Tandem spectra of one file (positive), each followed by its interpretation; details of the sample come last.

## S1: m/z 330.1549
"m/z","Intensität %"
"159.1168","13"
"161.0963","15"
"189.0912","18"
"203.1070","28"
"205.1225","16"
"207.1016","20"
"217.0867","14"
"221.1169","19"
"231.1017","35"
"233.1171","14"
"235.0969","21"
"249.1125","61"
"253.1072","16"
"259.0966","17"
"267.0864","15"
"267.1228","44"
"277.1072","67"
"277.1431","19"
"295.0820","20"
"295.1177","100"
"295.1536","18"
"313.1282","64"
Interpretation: C15H24NO7+; most likely C15H20O7 as [M+NH4]+. No structure assigned. RT 4.0 min.
Peak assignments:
  313.1282 C15H21O7+ (loss of NH3)
  295.1177 C15H19O6+ (loss of H2O + NH3)
  277.1072 C15H17O5+ (loss of 2 H2O + NH3)
  267.1228 C14H19O5+ (loss of CH5NO2)
  267.0864 C13H15O6+ (loss of C2H9NO)
  259.0966 C15H15O4+ (loss of H9NO3)
  253.1072 C13H17O5+ (loss of C2H7NO2)
  249.1125 C14H17O4+ (loss of CH7NO3)
  235.0969 C13H15O4+ (loss of C2H9NO3)
  233.1171 C14H17O3+ (loss of CH7NO4)
  231.1017 C14H15O3+ (loss of CH9NO4)
  221.1169 C13H17O3+ (loss of C2H7NO4)
  217.0867 C13H13O3+ (loss of C2H11NO4)
  207.1016 C12H15O3+ (loss of C3H9NO4)
  205.1225 C13H17O2+ (loss of C2H7NO5)
  203.1070 C13H15O2+ (loss of C2H9NO5)
  189.0912 C12H13O2+ (loss of C3H11NO5)
  161.0963 C11H13O+ (loss of C4H11NO6)
  159.1168 C12H15+ (loss of C3H9NO7)

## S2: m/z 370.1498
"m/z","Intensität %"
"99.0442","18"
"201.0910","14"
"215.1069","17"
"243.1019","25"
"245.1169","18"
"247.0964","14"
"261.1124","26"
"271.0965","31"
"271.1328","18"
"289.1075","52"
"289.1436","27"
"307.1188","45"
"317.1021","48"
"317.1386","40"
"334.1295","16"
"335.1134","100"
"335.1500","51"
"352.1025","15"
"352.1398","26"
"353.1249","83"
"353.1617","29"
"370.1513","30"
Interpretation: The ion is C17H24NO8+. RT 3.4 min.
Peak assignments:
  370.1513 precursor
  352.1398 C17H22NO7+ (loss of H2O)
  335.1134 C17H19O7+ (loss of H2O + NH3)
  334.1295 C17H20NO6+ (loss of 2 H2O)
  317.1021 C17H17O6+ (loss of 2 H2O + NH3)
  307.1188 C16H19O6+ (loss of CH5NO2)
  289.1075 C16H17O5+ (loss of CH7NO3)
  271.0965 C16H15O4+ (loss of CH9NO4)
  261.1124 C15H17O4+ (loss of C2H7NO4)
  247.0964 C14H15O4+ (loss of C3H9NO4)
  245.1169 C15H17O3+ (loss of C2H7NO5)
  243.1019 C15H15O3+ (loss of C2H9NO5)
  215.1069 C14H15O2+ (loss of C3H9NO6)
  201.0910 C13H13O2+ (loss of C4H11NO6)
  99.0442 C5H7O2+

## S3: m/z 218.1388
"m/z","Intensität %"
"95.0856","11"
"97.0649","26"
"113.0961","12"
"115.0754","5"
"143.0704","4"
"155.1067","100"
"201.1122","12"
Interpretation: The ion is C10H20NO4+. RT 4.3 min.
Peak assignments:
  201.1122 C10H17O4+ (loss of NH3)
  155.1067 C9H15O2+ (loss of CH5NO2)
  143.0704 C7H11O3+ (loss of C3H9NO)
  115.0754 C6H11O2+ (loss of C4H9NO2)
  113.0961 C7H13O+ (loss of C3H7NO3)
  97.0649 C6H9O+ (loss of C4H11NO3)
  95.0856 C7H11+ (loss of C3H9NO4)

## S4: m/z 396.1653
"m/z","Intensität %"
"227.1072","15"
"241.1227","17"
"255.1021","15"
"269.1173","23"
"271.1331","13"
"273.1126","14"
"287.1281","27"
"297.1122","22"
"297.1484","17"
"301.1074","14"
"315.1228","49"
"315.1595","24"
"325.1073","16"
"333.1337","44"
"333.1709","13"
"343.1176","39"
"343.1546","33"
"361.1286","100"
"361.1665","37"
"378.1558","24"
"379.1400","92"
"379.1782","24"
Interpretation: The ion is C19H26NO8+. RT 4.2 min.
Peak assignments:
  379.1400 C19H23O8+ (loss of NH3)
  378.1558 C19H24NO7+ (loss of H2O)
  361.1286 C19H21O7+ (loss of H2O + NH3)
  343.1176 C19H19O6+ (loss of 2 H2O + NH3)
  333.1337 C18H21O6+ (loss of CH5NO2)
  325.1073 C19H17O5+ (loss of H9NO3)
  315.1228 C18H19O5+ (loss of CH7NO3)
  301.1074 C17H17O5+ (loss of C2H9NO3)
  297.1122 C18H17O4+ (loss of CH9NO4)
  287.1281 C17H19O4+ (loss of C2H7NO4)
  273.1126 C16H17O4+ (loss of C3H9NO4)
  271.1331 C17H19O3+ (loss of C2H7NO5)
  269.1173 C17H17O3+ (loss of C2H9NO5)
  255.1021 C16H15O3+ (loss of C3H11NO5)
  241.1227 C16H17O2+ (loss of C3H9NO6)
  227.1072 C15H15O2+ (loss of C4H11NO6)

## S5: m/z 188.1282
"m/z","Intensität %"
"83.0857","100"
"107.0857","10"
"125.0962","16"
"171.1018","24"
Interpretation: C9H18NO3+; most likely C9H14O3 as [M+NH4]+. No structure assigned. RT 4.3 min.
Peak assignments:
  171.1018 C9H15O3+ (loss of NH3)
  125.0962 C8H13O+ (loss of CH5NO2)
  107.0857 C8H11+ (loss of CH7NO3)
  83.0857 C6H11+ (loss of C3H7NO3)

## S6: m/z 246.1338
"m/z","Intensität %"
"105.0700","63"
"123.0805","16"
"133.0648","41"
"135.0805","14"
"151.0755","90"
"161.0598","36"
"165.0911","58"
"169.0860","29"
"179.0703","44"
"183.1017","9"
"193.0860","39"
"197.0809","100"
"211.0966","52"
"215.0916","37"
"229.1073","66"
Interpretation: The ion is C11H20NO5+. RT 3.7 min.
Peak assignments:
  229.1073 C11H17O5+ (loss of NH3)
  215.0916 C10H15O5+ (loss of CH5N)
  211.0966 C11H15O4+ (loss of H2O + NH3)
  197.0809 C10H13O4+ (loss of CH7NO)
  193.0860 C11H13O3+ (loss of 2 H2O + NH3)
  183.1017 C10H15O3+ (loss of CH5NO2)
  179.0703 C10H11O3+ (loss of CH9NO2)
  169.0860 C9H13O3+ (loss of C2H7NO2)
  165.0911 C10H13O2+ (loss of CH7NO3)
  161.0598 C10H9O2+ (loss of CH11NO3)
  151.0755 C9H11O2+ (loss of C2H9NO3)
  135.0805 C9H11O+ (loss of C2H9NO4)
  133.0648 C9H9O+ (loss of C2H11NO4)
  123.0805 C8H11O+ (loss of C3H9NO4)
  105.0700 C8H9+ (loss of C3H11NO5)

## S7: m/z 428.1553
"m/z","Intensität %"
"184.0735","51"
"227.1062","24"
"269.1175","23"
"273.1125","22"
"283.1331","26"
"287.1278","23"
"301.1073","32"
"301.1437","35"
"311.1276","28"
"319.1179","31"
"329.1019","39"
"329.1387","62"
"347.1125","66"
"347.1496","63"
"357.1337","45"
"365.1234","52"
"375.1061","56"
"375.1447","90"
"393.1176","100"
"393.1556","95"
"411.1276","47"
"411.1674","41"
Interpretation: Unassigned. RT 4.0 min.

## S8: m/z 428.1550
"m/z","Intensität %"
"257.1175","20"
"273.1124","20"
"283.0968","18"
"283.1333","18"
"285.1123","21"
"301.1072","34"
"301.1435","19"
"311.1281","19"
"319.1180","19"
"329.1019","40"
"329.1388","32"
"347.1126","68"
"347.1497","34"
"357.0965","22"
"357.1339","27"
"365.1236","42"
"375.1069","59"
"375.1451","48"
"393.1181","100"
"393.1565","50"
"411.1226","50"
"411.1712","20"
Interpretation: The ion is C19H26NO10+. RT 3.6 min.
Peak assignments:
  393.1181 C19H21O9+ (loss of H2O + NH3)
  375.1069 C19H19O8+ (loss of 2 H2O + NH3)
  365.1236 C18H21O8+ (loss of CH5NO2)
  357.0965 C19H17O7+ (loss of H9NO3)
  347.1126 C18H19O7+ (loss of CH7NO3)
  329.1019 C18H17O6+ (loss of CH9NO4)
  319.1180 C17H19O6+ (loss of C2H7NO4)
  301.1435 C18H21O4+ (loss of CH5NO6)
  301.1072 C17H17O5+ (loss of C2H9NO5)
  285.1123 C17H17O4+ (loss of C2H9NO6)
  283.1333 C18H19O3+ (loss of CH7NO7)
  283.0968 C17H15O4+ (loss of C2H11NO6)
  273.1124 C16H17O4+ (loss of C3H9NO6)
  257.1175 C16H17O3+ (loss of C3H9NO7)

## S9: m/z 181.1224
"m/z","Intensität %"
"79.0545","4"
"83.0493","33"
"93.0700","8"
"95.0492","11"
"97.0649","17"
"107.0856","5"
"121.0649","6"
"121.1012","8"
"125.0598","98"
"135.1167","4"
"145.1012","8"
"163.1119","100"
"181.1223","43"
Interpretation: C11H17O2+; most likely C11H16O2 as [M+H]+. No structure assigned. RT 4.1 min.
Peak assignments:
  181.1223 precursor
  163.1119 C11H15O+ (loss of H2O)
  145.1012 C11H13+ (loss of 2 H2O)
  135.1167 C10H15+ (loss of CH2O2)
  125.0598 C7H9O2+ (loss of C4H8)
  121.1012 C9H13+ (loss of C2H4O2)
  121.0649 C8H9O+ (loss of C3H8O)
  107.0856 C8H11+ (loss of C3H6O2)
  97.0649 C6H9O+ (loss of C5H8O)
  95.0492 C6H7O+ (loss of C5H10O)
  93.0700 C7H9+ (loss of C4H8O2)
  83.0493 C5H7O+ (loss of C6H10O)
  79.0545 C6H7+ (loss of C5H10O2)
Candidates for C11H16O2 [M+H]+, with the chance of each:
  3-methyl-1-(7-oxabicyclo[2.2.1]heptan-2-yl)but-2-en-1-one, CC(C)=CC(=O)C1CC2CCC1O2: 10%
  2,2-dimethyl-5,6,7,8-tetrahydro-3H-chromen-4-one, CC1(C)CC(=O)C2=C(CCCC2)O1: 6%
  CC(C)=CC(=O)CC1CCCC1=O (in silico): 3%
  other: 81%

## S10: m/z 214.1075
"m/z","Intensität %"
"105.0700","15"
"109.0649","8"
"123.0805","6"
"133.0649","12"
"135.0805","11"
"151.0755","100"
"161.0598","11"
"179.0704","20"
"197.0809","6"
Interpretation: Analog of Salsolinol (CC1NCCc2cc(O)c(O)cc21); mass difference +34.0055, +H2O2. Formula C10H15NO4, [M+H]+. The scaffold is a hypothesis. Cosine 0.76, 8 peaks. RT 4.2 min.
Peak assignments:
  197.0809 C10H13O4+ (loss of NH3)
  179.0704 C10H11O3+ (loss of H2O + NH3)
  161.0598 C10H9O2+ (loss of 2 H2O + NH3)
  151.0755 C9H11O2+ (loss of CH5NO2)
  135.0805 C9H11O+ (loss of CH5NO3)
  133.0649 C9H9O+ (loss of CH7NO3)
  109.0649 C7H9O+ (loss of C3H7NO3)
  105.0700 C8H9+ (loss of C2H7NO4)

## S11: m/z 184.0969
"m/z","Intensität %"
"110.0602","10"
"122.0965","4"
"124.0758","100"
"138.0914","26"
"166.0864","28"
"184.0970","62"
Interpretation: C9H14NO3+; most likely C9H13NO3 as [M+H]+. No structure assigned. RT 3.9 min.
Peak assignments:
  184.0970 precursor
  166.0864 C9H12NO2+ (loss of H2O)
  138.0914 C8H12NO+ (loss of CH2O2)
  124.0758 C7H10NO+ (loss of C2H4O2)
  122.0965 C8H12N+ (loss of CH2O3)
  110.0602 C6H8NO+ (loss of C3H6O2)
Candidates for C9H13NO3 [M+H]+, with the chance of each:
  CC1(C)OC(=O)C2C(=O)NCCC21: 7%
  O=C(O)CC12CCCN1C(=O)CC2 (in silico): 4%
  other: 89%

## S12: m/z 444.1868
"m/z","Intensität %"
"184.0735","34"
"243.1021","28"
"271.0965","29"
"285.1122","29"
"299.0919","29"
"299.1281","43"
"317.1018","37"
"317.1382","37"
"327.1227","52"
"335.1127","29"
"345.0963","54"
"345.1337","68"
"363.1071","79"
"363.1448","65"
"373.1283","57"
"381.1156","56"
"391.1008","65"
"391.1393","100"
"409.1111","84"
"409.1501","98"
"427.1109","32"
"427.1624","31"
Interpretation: No confident match or formula. RT 3.5 min.

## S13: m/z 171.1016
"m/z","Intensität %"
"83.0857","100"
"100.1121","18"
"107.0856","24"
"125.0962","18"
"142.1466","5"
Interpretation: The ion is C9H15O3+. Likely class: Lactones. RT 4.3 min.
Peak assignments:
  125.0962 C8H13O+ (loss of CH2O2)
  107.0856 C8H11+ (loss of CH2O2 + H2O)
  83.0857 C6H11+ (loss of C3H4O3)

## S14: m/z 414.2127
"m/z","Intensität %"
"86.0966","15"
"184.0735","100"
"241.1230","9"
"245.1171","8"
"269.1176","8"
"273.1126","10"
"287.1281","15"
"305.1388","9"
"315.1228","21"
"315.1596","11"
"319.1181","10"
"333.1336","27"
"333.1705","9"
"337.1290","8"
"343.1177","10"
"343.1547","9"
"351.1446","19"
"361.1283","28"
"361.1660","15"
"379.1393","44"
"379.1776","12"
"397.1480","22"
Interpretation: No annotation. RT 4.6 min.

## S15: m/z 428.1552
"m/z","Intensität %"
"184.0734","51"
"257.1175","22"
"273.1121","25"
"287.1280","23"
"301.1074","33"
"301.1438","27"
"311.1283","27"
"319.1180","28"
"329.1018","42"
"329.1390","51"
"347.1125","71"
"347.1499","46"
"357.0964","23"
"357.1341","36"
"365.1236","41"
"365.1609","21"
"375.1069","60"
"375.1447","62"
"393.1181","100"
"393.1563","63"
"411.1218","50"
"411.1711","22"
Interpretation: Unassigned. RT 3.8 min.

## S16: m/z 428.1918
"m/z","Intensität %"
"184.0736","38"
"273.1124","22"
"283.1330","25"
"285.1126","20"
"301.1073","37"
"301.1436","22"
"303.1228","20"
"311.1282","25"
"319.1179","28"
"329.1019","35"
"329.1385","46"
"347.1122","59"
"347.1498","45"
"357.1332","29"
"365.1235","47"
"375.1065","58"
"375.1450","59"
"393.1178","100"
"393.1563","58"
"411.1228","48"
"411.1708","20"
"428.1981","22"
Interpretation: Unassigned. RT 3.7 min.

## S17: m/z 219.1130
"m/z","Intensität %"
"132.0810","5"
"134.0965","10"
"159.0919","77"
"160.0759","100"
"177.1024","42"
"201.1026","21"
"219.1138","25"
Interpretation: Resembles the [M+H]+ spectrum of C5:0 Serotonin (CCCCC(=O)NCCc1c[nH]c2ccc(O)cc12, m/z 261.1598); the precursor differs by -C3H6. Likely C12H14N2O2, observed as [M+H]+. Treat the relationship as a lead only. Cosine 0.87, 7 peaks. RT 3.8 min.
Peak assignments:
  219.1138 precursor
  201.1026 C12H13N2O+ (loss of H2O)
  177.1024 C10H13N2O+ (loss of C2H2O)
  160.0759 C10H10NO+ (loss of C2H5NO)
  159.0919 C10H11N2+ (loss of C2H4O2)
  132.0810 C9H10N+ (loss of C3H5NO2)

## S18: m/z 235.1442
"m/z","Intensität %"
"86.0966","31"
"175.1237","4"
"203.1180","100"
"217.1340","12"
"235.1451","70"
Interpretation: The ion is C13H19N2O2+. RT 3.4 min.
Peak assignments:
  235.1451 precursor
  217.1340 C13H17N2O+ (loss of H2O)
  203.1180 C12H15N2O+ (loss of CH4O)
  175.1237 C11H15N2+ (loss of C2H4O2)
  86.0966 C5H12N+ (loss of C8H7NO2)

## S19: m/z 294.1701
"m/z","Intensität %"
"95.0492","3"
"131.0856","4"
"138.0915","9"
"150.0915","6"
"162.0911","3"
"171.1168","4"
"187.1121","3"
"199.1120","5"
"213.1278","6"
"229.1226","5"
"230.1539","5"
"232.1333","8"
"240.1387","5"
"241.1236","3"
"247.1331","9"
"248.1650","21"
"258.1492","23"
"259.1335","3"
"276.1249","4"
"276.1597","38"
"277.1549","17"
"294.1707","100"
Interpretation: The ion is C16H24NO4+. RT 4.3 min.
Peak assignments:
  294.1707 precursor
  276.1597 C16H22NO3+ (loss of H2O)
  259.1335 C16H19O3+ (loss of H2O + NH3)
  258.1492 C16H20NO2+ (loss of 2 H2O)
  248.1650 C15H22NO2+ (loss of CH2O2)
  247.1331 C15H19O3+ (loss of CH5NO)
  240.1387 C16H18NO+ (loss of 3 H2O)
  232.1333 C14H18NO2+ (loss of C2H6O2)
  230.1539 C15H20NO+ (loss of CH2O2 + H2O)
  229.1226 C15H17O2+ (loss of CH7NO2)
  213.1278 C15H17O+ (loss of CH7NO3)
  199.1120 C14H15O+ (loss of C2H9NO3)
  187.1121 C13H15O+ (loss of C3H9NO3)
  171.1168 C13H15+ (loss of C3H9NO4)
  162.0911 C10H12NO+ (loss of C6H12O3)
  150.0915 C9H12NO+ (loss of C7H12O3)
  138.0915 C8H12NO+ (loss of C8H12O3)
  131.0856 C10H11+ (loss of C6H13NO4)
  95.0492 C6H7O+ (loss of C10H17NO3)

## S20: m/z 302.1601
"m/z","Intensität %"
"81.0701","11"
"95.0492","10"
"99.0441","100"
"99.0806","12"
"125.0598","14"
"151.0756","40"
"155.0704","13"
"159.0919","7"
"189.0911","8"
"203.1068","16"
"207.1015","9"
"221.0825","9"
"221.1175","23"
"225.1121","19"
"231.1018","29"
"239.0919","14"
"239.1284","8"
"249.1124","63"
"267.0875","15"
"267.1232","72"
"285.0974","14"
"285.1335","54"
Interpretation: C14H24NO6+; most likely C14H20O6 as [M+NH4]+. No structure assigned. RT 3.6 min.
Peak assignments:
  285.1335 C14H21O6+ (loss of NH3)
  267.1232 C14H19O5+ (loss of H2O + NH3)
  249.1124 C14H17O4+ (loss of 2 H2O + NH3)
  239.1284 C13H19O4+ (loss of CH5NO2)
  239.0919 C12H15O5+ (loss of C2H9NO)
  231.1018 C14H15O3+ (loss of H9NO3)
  225.1121 C12H17O4+ (loss of C2H7NO2)
  221.1175 C13H17O3+ (loss of CH7NO3)
  207.1015 C12H15O3+ (loss of C2H9NO3)
  203.1068 C13H15O2+ (loss of CH9NO4)
  189.0911 C12H13O2+ (loss of C2H11NO4)
  155.0704 C8H11O3+ (loss of C6H13NO3)
  151.0756 C9H11O2+ (loss of C5H13NO4)
  125.0598 C7H9O2+ (loss of C7H15NO4)
  99.0806 C6H11O+
  99.0441 C5H7O2+
  95.0492 C6H7O+
  81.0701 C6H9+

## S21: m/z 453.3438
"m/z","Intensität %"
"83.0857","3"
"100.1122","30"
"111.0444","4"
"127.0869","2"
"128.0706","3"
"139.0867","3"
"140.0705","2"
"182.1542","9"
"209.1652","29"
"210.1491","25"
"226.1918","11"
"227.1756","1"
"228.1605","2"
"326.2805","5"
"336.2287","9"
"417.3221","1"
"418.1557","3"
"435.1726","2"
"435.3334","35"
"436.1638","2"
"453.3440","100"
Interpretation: The ion is C24H45N4O4+. Likely class: Lactams. RT 4.5 min.
Peak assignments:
  453.3440 precursor
  435.3334 C24H43N4O3+ (loss of H2O)
  417.3221 C24H41N4O2+ (loss of 2 H2O)
  336.2287 C18H30N3O3+ (loss of C6H15NO)
  326.2805 C18H36N3O2+ (loss of C6H9NO2)
  228.1605 C12H22NO3+
  227.1756 C12H23N2O2+
  226.1918 C12H24N3O+
  210.1491 C12H20NO2+
  209.1652 C12H21N2O+
  182.1542 C11H20NO+
  140.0705 C7H10NO2+
  139.0867 C7H11N2O+
  128.0706 C6H10NO2+
  127.0869 C6H11N2O+
  111.0444 C6H7O2+
  100.1122 C6H14N+
  83.0857 C6H11+

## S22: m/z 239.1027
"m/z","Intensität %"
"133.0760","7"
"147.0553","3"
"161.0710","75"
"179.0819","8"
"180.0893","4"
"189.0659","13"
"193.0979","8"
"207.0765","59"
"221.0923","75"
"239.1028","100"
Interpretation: C11H15N2O4+; most likely C11H14N2O4 as [M+H]+. No structure assigned. RT 4.1 min.
Peak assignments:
  239.1028 precursor
  221.0923 C11H13N2O3+ (loss of H2O)
  207.0765 C10H11N2O3+ (loss of CH4O)
  193.0979 C10H13N2O2+ (loss of CH2O2)
  189.0659 C10H9N2O2+ (loss of CH6O2)
  179.0819 C9H11N2O2+ (loss of C2H4O2)
  161.0710 C9H9N2O+ (loss of C2H6O3)
  147.0553 C8H7N2O+ (loss of C3H8O3)
  133.0760 C8H9N2+ (loss of C3H6O4)
Candidates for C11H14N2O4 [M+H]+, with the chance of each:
  3-[5-(3-methoxy-3-oxopropyl)pyrazin-2-yl]propanoic acid, COC(=O)CCc1cnc(CCC(=O)O)cn1: 18%
  other: 82%

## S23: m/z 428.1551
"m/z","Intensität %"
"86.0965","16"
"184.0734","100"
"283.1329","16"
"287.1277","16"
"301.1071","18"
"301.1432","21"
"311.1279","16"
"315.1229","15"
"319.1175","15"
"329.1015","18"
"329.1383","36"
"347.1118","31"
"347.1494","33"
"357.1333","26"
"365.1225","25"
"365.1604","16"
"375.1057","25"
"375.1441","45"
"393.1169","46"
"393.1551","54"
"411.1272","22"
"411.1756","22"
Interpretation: Unknown. RT 4.1 min.

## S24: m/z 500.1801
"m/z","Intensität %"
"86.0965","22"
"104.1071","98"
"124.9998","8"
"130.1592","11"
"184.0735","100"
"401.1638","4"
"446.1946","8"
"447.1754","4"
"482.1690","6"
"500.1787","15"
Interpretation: C21H23FN9O5+ fits the precursor and fragments; [M+H]+ of C21H22FN9O5. Structure not assigned. RT 4.4 min.
Peak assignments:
  500.1787 precursor
  482.1690 C21H21FN9O4+ (loss of H2O)
  104.1071 C5H14NO+
  86.0965 C5H12N+

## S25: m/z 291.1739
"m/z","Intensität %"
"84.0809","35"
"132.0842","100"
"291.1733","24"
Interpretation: C13H27N2O3S+; most likely C13H26N2O3S as [M+H]+. No structure assigned. Likely class: Carboxylic acids and derivatives. RT 3.4 min.
Peak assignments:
  291.1733 precursor
  132.0842 C6H14NS+ (loss of C7H13NO3)
  84.0809 C5H10N+

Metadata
Source given for the study: Ocean Environmental Samples
Instrument: Q Exactive
Method: Q Exactive
Project: 220420 EcoHABMBARI0421 EnvMetabOrbi
